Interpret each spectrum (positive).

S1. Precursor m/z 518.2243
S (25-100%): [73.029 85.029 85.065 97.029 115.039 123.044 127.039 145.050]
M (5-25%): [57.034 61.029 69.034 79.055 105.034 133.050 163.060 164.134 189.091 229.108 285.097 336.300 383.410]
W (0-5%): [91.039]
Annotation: Likely formula C23H32O12 ([M+NH4]+, ion C23H36NO12+). Estimated probability 0.98. It comes off at 303 s.
Annotated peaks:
  57.034: C3H5O+
  61.029: C2H5O2+
  69.034: C4H5O+
  73.029: C3H5O2+
  79.055: C6H7+
  85.029: C4H5O2+
  85.065: C5H9O+
  91.039: C3H7O3+
  97.029: C5H5O2+
  105.034: C7H5O+
  115.039: C5H7O3+
  123.044: C7H7O2+
  127.039: C6H7O3+
  133.050: C5H9O4+
  145.050: C6H9O4+
  163.060: C6H11O5+
  189.091: C12H13O2+
  229.108: C11H17O5+
  285.097: C13H17O7+

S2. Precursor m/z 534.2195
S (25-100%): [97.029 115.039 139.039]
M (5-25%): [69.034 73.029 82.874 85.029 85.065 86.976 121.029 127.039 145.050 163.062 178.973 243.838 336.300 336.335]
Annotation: Likely formula C23H32O13 ([M+NH4]+, ion C23H36NO13+). Likely class: Fatty Acyls. Estimated probability 0.97. It comes off at 314 s.
Annotated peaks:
  69.034: C4H5O+
  73.029: C3H5O2+
  85.029: C4H5O2+
  85.065: C5H9O+
  97.029: C5H5O2+
  115.039: C5H7O3+
  121.029: C7H5O2+
  127.039: C6H7O3+
  139.039: C7H7O3+
  145.050: C6H9O4+

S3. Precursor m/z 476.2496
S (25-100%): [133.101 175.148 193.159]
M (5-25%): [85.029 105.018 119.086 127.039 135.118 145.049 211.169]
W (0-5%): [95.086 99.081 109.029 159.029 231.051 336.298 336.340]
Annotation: Likely formula C22H34O10 ([M+NH4]+, ion C22H38NO10+). Estimated probability 0.94. It comes off at 314 s.
Annotated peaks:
  85.029: C4H5O2+
  99.081: C6H11O+
  105.018: C3H5O4+
  119.086: C9H11+
  127.039: C6H7O3+
  133.101: C10H13+
  135.118: C10H15+
  145.049: C6H9O4+
  175.148: C13H19+
  193.159: C13H21O+
  211.169: C13H23O2+
Ranked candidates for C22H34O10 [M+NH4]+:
  0.38 CC1=CC(=O)CC(C)(C)C1CCC(C)OC1OC(COC(=O)CC(=O)O)C(O)C(O)C1O
  0.04 CC(=O)CCC1=C(C)CC(OC2OC(COC(=O)CC(=O)O)C(O)C(O)C2O)CC1(C)C (in silico)
  0.58 none of these

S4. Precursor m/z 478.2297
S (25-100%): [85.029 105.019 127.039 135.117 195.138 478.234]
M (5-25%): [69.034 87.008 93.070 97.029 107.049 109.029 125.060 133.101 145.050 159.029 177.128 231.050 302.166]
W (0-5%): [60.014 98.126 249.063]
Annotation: Likely formula C21H32O11 ([M+NH4]+, ion C21H36NO11+). Estimated probability 0.98. It comes off at 317 s.
Annotated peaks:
  69.034: C4H5O+
  85.029: C4H5O2+
  87.008: C3H3O3+
  93.070: C7H9+
  97.029: C5H5O2+
  105.019: C3H5O4+
  107.049: C7H7O+
  109.029: C6H5O2+
  125.060: C7H9O2+
  127.039: C6H7O3+
  133.101: C10H13+
  135.117: C10H15+
  145.050: C6H9O4+
  159.029: C6H7O5+
  177.128: C12H17O+
  195.138: C12H19O2+
  231.050: C9H11O7+
  478.234: C21H36NO11+ precursor
Ranked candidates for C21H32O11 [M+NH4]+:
  0.12 CCC=CCC1C(CC(=O)O)CCC1OC1OC(COC(=O)CC(=O)O)C(O)C(O)C1O (in silico)
  0.88 none of these

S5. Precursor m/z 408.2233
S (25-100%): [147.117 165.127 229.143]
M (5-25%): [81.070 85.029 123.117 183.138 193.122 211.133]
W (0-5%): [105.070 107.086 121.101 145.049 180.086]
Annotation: Likely formula C18H30O9 ([M+NH4]+, ion C18H34NO9+). Estimated probability 0.99. It comes off at 321 s.
Annotated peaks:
  81.070: C6H9+
  85.029: C4H5O2+
  123.117: C9H15+
  145.049: C6H9O4+
  147.117: C11H15+
  165.127: C11H17O+
  180.086: C6H14NO5+
  183.138: C11H19O2+
  193.122: C12H17O2+
  211.133: C12H19O3+ (C6H15NO6 lost)
  229.143: C12H21O4+ (C6H13NO5 lost)

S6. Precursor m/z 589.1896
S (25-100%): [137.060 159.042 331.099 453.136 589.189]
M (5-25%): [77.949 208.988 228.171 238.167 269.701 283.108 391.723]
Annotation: Likely formula C27H34O13 ([M+Na]+, ion C27H34NaO13+). Estimated probability 0.95. It comes off at 322 s.
Annotated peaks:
  137.060: C8H9O2+
  159.042: C8H8NaO2+
  331.099: C12H20NaO9+
  453.136: C19H26NaO11+ (C8H8O2 lost)
  589.189: C27H34NaO13+ precursor

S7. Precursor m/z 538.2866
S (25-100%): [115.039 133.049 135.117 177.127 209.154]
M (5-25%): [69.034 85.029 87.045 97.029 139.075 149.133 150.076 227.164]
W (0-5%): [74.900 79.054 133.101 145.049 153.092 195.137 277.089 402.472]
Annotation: Likely formula C24H40O12 ([M+NH4]+, ion C24H44NO12+). Estimated probability 0.99. It comes off at 322 s.
Annotated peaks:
  69.034: C4H5O+
  85.029: C4H5O2+
  87.045: C4H7O2+
  97.029: C5H5O2+
  115.039: C5H7O3+
  133.049: C5H9O4+
  135.117: C10H15+
  139.075: C8H11O2+
  145.049: C6H9O4+
  149.133: C11H17+
  150.076: C5H12NO4+
  177.127: C12H17O+
  195.137: C12H19O2+
  209.154: C13H21O2+
  227.164: C13H23O3+

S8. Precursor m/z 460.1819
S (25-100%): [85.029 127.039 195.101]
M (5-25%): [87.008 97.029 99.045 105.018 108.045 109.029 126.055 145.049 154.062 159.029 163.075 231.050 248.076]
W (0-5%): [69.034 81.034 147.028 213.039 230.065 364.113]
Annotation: Likely formula C20H26O11 ([M+NH4]+, ion C20H30NO11+). Estimated probability 0.99. It comes off at 323 s.
Annotated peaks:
  69.034: C4H5O+
  81.034: C5H5O+
  85.029: C4H5O2+
  87.008: C3H3O3+
  97.029: C5H5O2+
  99.045: C5H7O2+
  105.018: C3H5O4+
  109.029: C6H5O2+
  127.039: C6H7O3+
  145.049: C6H9O4+
  159.029: C6H7O5+
  163.075: C10H11O2+
  195.101: C11H15O3+
  231.050: C9H11O7+
Ranked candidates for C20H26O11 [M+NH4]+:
  0.11 C=CCc1cc(OC)c(OC2OC(COC(=O)CC(=O)O)C(O)C(O)C2O)c(OC)c1 (in silico)
  0.89 none of these

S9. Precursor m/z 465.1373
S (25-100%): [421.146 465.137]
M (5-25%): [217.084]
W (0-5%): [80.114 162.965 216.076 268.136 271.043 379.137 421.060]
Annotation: Likely formula C20H26O11 ([M+Na]+, ion C20H26NaO11+). Estimated probability 0.96. It comes off at 324 s.
Annotated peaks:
  217.084: C11H14NaO3+
  271.043: C9H12NaO8+ (C11H14O3 lost)
  379.137: C17H24NaO8+ (C3H2O3 lost)
  421.146: C19H26NaO9+ (CO2 lost)
  465.137: C20H26NaO11+ precursor
Ranked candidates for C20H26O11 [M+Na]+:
  0.18 CC=Cc1cc(OC)c(OC2OC(COC(=O)CC(=O)O)C(O)C(O)C2O)c(OC)c1 (in silico)
  0.82 none of these

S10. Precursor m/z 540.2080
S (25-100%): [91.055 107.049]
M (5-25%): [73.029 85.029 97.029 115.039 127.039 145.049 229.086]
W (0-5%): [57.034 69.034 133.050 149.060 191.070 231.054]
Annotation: Likely formula C25H30O12 ([M+NH4]+, ion C25H34NO12+). Estimated probability 1.00. It comes off at 326 s.
Annotated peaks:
  57.034: C3H5O+
  73.029: C3H5O2+
  85.029: C4H5O2+
  91.055: C7H7+
  97.029: C5H5O2+
  107.049: C7H7O+
  115.039: C5H7O3+
  127.039: C6H7O3+
  145.049: C6H9O4+
  229.086: C14H13O3+

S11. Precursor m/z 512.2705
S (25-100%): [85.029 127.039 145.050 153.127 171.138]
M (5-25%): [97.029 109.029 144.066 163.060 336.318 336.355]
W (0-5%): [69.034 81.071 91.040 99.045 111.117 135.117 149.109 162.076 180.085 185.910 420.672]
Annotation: Likely formula C22H38O12 ([M+NH4]+, ion C22H42NO12+). Estimated probability 0.99. It comes off at 326 s.
Annotated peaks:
  69.034: C4H5O+
  81.071: C6H9+
  85.029: C4H5O2+
  91.040: C3H7O3+
  97.029: C5H5O2+
  109.029: C6H5O2+
  111.117: C8H15+
  127.039: C6H7O3+
  135.117: C10H15+
  145.050: C6H9O4+
  153.127: C10H17O+
  162.076: C6H12NO4+
  163.060: C6H11O5+
  171.138: C10H19O2+

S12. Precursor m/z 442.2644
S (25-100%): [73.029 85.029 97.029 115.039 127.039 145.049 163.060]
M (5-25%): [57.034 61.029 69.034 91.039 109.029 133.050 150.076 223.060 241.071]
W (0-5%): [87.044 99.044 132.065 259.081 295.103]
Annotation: [M+NH4]+, C19H36O10, CCCCCCCCOC1OC(COC2OCC(O)C(O)C2O)C(O)C(O)C1O, 2-octoxy-6-[[(2S,3R,4S,5R)-3,4,5-trihydroxyoxan-2-yl]oxymethyl]oxane-3,4,5-triol [level 2] Stereochemistry is not determined. Compound class: Fatty Acyls. It comes off at 333 s.
Annotated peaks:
  57.034: C3H5O+
  61.029: C2H5O2+
  69.034: C4H5O+
  73.029: C3H5O2+
  85.029: C4H5O2+
  87.044: C4H7O2+
  91.039: C3H7O3+
  97.029: C5H5O2+
  99.044: C5H7O2+
  109.029: C6H5O2+
  115.039: C5H7O3+
  127.039: C6H7O3+
  133.050: C5H9O4+
  145.049: C6H9O4+
  150.076: C5H12NO4+
  163.060: C6H11O5+
  223.060: C11H11O5+
  241.071: C11H13O6+

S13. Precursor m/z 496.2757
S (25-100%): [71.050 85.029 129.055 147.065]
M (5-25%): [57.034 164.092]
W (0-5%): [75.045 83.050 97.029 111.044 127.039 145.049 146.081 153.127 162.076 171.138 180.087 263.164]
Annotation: Likely formula C22H38O11 ([M+NH4]+, ion C22H42NO11+). Estimated probability 0.99. It comes off at 340 s.
Annotated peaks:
  57.034: C3H5O+
  71.050: C4H7O+
  75.045: C3H7O2+
  85.029: C4H5O2+
  127.039: C6H7O3+
  129.055: C6H9O3+
  145.049: C6H9O4+
  147.065: C6H11O4+
  164.092: C6H14NO4+
  171.138: C10H19O2+

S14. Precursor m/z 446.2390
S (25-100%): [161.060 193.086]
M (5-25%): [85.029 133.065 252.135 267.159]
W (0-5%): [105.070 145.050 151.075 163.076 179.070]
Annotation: Likely formula C21H32O9 ([M+NH4]+, ion C21H36NO9+). Likely class: Organooxygen compounds. Estimated probability 0.97. It comes off at 366 s.
Annotated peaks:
  85.029: C4H5O2+
  133.065: C9H9O+
  145.050: C6H9O4+
  161.060: C10H9O2+
  193.086: C11H13O3+
  267.159: C15H23O4+ (C6H13NO5 lost)
Ranked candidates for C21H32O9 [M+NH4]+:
  0.48 CCCCOCC=Cc1cc(OC)c(OC2OC(CO)C(O)C(O)C2O)c(OC)c1
  0.52 none of these

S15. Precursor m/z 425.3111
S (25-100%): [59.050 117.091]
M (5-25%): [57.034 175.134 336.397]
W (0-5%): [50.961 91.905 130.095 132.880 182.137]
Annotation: Best structure, with high confidence: PPG (7), CC(O)COC(C)COC(C)COC(C)COC(C)COC(C)COC(C)CO (C21H44O8, [M+H]+). Likely class: Organooxygen compounds. Estimated probability 0.96. It comes off at 369 s.
Annotated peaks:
  57.034: C3H5O+
  59.050: C3H7O+
  117.091: C6H13O2+
  175.134: C9H19O3+
Ranked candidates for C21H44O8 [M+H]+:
  0.96 PPG (7), CC(O)COC(C)COC(C)COC(C)COC(C)COC(C)COC(C)CO
  0.04 none of these

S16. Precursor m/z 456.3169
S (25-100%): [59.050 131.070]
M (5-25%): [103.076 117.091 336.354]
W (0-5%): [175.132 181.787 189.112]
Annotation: Likely formula C21H42O9 ([M+NH4]+, ion C21H46NO9+). Likely class: Organooxygen compounds. Estimated probability 0.99. It comes off at 376 s.
Annotated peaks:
  59.050: C3H7O+
  103.076: C5H11O2+
  117.091: C6H13O2+
  131.070: C6H11O3+
  189.112: C9H17O4+
Ranked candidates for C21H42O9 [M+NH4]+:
  0.15 CC(O)COC(C)COC(C)COC(C)COC(C)COC(C)COC(C)C(=O)O (in silico)
  0.05 CC(O)COC(C)COC(C)COC(C)COC(C)COC(C)COCCC(=O)O
  0.80 none of these

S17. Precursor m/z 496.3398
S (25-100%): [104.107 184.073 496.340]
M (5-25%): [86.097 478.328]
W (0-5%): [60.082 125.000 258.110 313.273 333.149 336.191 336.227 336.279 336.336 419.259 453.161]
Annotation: Level 3: LPC 16:0 | C24H50NO7P | [M+H]+. The spectrum gives chain length, not branching or attachment site. It comes off at 422 s.
Annotated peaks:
  86.097: C5H12N+
  104.107: C5H14NO+
  184.073: C5H15NO4P+
  478.328: C24H49NO6P+ (H2O lost)
  496.340: C24H51NO7P+ precursor

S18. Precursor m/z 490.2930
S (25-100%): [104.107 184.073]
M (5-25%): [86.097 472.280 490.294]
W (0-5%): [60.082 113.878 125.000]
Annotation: [M+H]+ of LPC 16:3, C24H44NO7P (rule-based lipid annotation). It comes off at 432 s.
Annotated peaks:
  86.097: C5H12N+
  104.107: C5H14NO+
  184.073: C5H15NO4P+
  490.294: C24H45NO7P+ precursor

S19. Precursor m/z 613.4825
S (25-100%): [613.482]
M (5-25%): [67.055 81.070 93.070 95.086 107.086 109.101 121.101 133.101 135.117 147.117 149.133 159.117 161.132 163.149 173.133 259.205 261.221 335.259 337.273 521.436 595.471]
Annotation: The ion is C39H65O5+. Likely class: Glycerolipids. Estimated probability 1.00. It comes off at 441 s.
Annotated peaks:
  67.055: C5H7+
  81.070: C6H9+
  93.070: C7H9+
  95.086: C7H11+
  107.086: C8H11+
  109.101: C8H13+
  121.101: C9H13+
  133.101: C10H13+
  135.117: C10H15+
  147.117: C11H15+
  149.133: C11H17+
  159.117: C12H15+
  161.132: C12H17+
  163.149: C12H19+
  173.133: C13H17+
  259.205: C18H27O+
  261.221: C18H29O+
  335.259: C21H35O3+
  337.273: C21H37O3+
  521.436: C36H57O2+ (C3H8O3 lost)
  595.471: C39H63O4+ (H2O lost)
  613.482: C39H65O5+ precursor

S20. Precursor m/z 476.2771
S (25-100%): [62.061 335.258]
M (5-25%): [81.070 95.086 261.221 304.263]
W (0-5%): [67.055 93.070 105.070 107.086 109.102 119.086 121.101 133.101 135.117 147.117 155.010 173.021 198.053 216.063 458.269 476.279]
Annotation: LPE 18:3, C23H42NO7P, [M+H]+; lysophosphatidylethanolamine by its class-specific fragments. The chain is known only by its carbons and double bonds. It comes off at 452 s.
Annotated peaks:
  62.061: C2H8NO+
  81.070: C6H9+
  93.070: C7H9+
  95.086: C7H11+
  109.102: C8H13+
  216.063: C5H15NO6P+
  261.221: C18H29O+
  304.263: C20H34NO+ (C3H9O6P lost)
  335.258: C21H35O3+ (C2H8NO4P lost)
  476.279: C23H43NO7P+ precursor

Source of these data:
Source: Pelargonium
Acquired on: Orbitrap Fusion
Material: leaf
Setting: botanical garden, adult live plants
Title: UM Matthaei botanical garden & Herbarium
